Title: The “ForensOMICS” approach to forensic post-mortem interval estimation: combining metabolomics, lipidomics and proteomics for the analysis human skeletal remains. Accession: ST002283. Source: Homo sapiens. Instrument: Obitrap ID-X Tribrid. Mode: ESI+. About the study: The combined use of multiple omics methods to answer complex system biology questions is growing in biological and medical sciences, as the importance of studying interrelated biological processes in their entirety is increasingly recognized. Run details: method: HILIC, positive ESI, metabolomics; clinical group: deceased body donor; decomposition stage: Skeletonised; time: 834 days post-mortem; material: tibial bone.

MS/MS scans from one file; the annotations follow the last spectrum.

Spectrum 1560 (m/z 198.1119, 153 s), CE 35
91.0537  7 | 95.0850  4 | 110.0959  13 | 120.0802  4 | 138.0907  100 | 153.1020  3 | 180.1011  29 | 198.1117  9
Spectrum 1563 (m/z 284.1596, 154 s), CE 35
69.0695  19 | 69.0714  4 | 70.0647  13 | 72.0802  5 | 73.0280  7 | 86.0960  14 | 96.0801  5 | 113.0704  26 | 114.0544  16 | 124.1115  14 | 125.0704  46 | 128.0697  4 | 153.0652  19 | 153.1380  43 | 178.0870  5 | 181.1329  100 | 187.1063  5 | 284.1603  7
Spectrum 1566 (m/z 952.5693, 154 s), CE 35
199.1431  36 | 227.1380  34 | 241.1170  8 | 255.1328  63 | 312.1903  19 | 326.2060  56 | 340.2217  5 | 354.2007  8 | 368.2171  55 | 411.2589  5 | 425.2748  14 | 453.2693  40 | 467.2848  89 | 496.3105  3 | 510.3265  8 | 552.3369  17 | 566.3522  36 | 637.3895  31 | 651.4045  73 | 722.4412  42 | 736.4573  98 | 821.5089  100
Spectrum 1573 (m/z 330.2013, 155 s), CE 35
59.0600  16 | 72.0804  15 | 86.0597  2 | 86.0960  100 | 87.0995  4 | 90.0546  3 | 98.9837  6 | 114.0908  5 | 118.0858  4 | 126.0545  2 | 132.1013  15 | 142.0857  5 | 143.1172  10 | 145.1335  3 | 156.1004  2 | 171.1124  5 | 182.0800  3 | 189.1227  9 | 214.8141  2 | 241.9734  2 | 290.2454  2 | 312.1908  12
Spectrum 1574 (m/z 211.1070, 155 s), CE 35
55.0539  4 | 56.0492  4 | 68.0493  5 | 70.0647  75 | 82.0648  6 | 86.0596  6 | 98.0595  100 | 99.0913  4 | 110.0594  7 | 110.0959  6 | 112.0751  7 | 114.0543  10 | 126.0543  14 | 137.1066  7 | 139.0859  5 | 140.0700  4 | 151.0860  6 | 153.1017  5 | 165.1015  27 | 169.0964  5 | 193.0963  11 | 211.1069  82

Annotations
1560 (198.1119): Likely formula C10H15NO3 ([M+H]+, ion C10H16NO3+).
Peak assignments: 91.0537 C7H7+; 110.0959 C7H12N+ (loss of C3H4O3); 138.0907 C8H12NO+ (loss of C2H4O2); 180.1011 C10H14NO2+ (loss of H2O); 198.1117 precursor
1563 (284.1596): Best ion formula, uncertain: C13H22N3O4+. This ion alone may not settle the call.
Peak assignments: 69.0695 C5H9+; 70.0647 C4H8N+; 72.0802 C4H10N+; 73.0280 C3H5O2+; 86.0960 C5H12N+; 96.0801 C6H10N+; 113.0704 C5H9N2O+; 114.0544 C5H8NO2+; 124.1115 C8H14N+; 125.0704 C6H9N2O+; 128.0697 C6H10NO2+; 153.0652 C7H9N2O2+; 153.1380 C9H17N2+; 181.1329 C10H17N2O+; 187.1063 C8H15N2O3+ (loss of C5H7NO); 284.1603 precursor
1566 (952.5693): No confident match or formula.
1573 (330.2013): Likely formula C15H27N3O5 ([M+H]+, ion C15H28N3O5+).
Peak assignments: 59.0600 C2H7N2+; 72.0804 C4H10N+; 86.0960 C5H12N+; 114.0908 C6H12NO+; 132.1013 C6H14NO2+; 142.0857 C7H12NO2+; 143.1172 C7H15N2O+; 171.1124 C8H15N2O2+; 189.1227 C8H17N2O3+; 312.1908 C15H26N3O4+ (loss of H2O)
1574 (211.1070): Ion formula C10H15N2O3+; adduct and structure open. Likely class: Carboxylic acids and derivatives.
Peak assignments: 56.0492 C3H6N+; 68.0493 C4H6N+; 70.0647 C4H8N+; 82.0648 C5H8N+; 86.0596 C4H8NO+; 98.0595 C5H8NO+; 99.0913 C5H11N2+; 110.0594 C6H8NO+; 110.0959 C7H12N+; 112.0751 C6H10NO+ (loss of C4H5NO2); 114.0543 C5H8NO2+ (loss of C5H7NO); 126.0543 C6H8NO2+ (loss of C4H7NO); 137.1066 C8H13N2+ (loss of C2H2O3); 139.0859 C7H11N2O+ (loss of C3H4O2); 140.0700 C7H10NO2+ (loss of C3H5NO); 151.0860 C8H11N2O+ (loss of C2H4O2); 153.1017 C8H13N2O+ (loss of C2H2O2); 165.1015 C9H13N2O+ (loss of CH2O2); 169.0964 C8H13N2O2+ (loss of C2H2O); 193.0963 C10H13N2O2+ (loss of H2O); 211.1069 precursor
